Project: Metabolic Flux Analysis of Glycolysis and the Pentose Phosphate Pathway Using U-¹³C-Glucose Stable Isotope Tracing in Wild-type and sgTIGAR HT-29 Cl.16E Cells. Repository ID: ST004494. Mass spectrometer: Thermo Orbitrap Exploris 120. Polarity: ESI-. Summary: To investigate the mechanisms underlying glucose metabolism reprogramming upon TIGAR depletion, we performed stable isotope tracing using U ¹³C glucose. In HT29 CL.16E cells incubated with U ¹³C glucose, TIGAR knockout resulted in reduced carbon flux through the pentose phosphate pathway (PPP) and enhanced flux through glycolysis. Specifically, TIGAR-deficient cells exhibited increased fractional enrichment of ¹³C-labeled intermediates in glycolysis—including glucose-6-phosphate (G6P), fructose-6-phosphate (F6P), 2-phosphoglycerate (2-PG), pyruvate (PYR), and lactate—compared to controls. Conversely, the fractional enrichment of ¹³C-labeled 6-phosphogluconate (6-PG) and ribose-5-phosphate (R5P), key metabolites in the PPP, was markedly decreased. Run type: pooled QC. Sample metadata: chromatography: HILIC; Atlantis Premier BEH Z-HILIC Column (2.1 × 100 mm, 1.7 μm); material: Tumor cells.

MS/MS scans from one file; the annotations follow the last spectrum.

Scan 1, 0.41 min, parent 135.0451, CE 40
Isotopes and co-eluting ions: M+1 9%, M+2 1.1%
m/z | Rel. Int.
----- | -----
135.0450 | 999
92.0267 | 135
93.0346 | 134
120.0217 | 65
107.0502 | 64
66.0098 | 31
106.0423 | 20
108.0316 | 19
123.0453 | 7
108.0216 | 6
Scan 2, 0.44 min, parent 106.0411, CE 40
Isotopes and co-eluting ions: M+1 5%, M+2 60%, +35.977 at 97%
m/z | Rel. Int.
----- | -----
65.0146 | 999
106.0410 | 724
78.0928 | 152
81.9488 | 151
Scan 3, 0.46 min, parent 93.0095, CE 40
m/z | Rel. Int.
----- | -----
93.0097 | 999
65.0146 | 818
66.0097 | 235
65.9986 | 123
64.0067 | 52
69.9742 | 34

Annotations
1 (135.0451): Ion C8H7O2-, likely [M-H]- of C8H8O2; structure open. (p = 0.97).
Annotated peaks: 135.0450 precursor; 120.0217 C7H4O2-•; 107.0502 C7H7O- loss of CO; 106.0423 C7H6O-•; 93.0346 C6H5O- loss of C2H2O; 92.0267 C6H4O-•
Ranked candidates for C8H8O2 [M-H]-: 3-Hydroxyacetophenone, CC(=O)c1cccc(O)c1 (40%); 1-[5-(hydroxymethylidene)cyclopenta-1,3-dien-1-yl]ethanone, CC(=O)C1=CC=CC1=CO (15%); 2'-Hydroxyacetophenone, CC(=O)c1ccccc1O (9%); Phenylacetic acid, O=C(O)Cc1ccccc1 (4%); 2-hydroxy-6-methylcyclohepta-2,4,6-trien-1-one, Cc1cccc(O)c(=O)c1 (4%); none of these (28%)
2 (106.0411): Ion C5H4N3-, likely [M-H]- of C5H5N3; structure open.
Annotated peaks: 106.0410 precursor; 65.0146 C3HN2- loss of C2H3N
3 (93.0095): Ion C4HN2O-, likely [M-H]- of C4H2N2O; structure open.
Annotated peaks: 93.0097 precursor; 65.9986 C3NO- loss of HCN; 65.0146 C3HN2- loss of CO
Ranked candidates for C4H2N2O [M-H]-: 2-(hydroxymethylidene)propanedinitrile, N#CC(C#N)=CO (23%); none of these (77%)
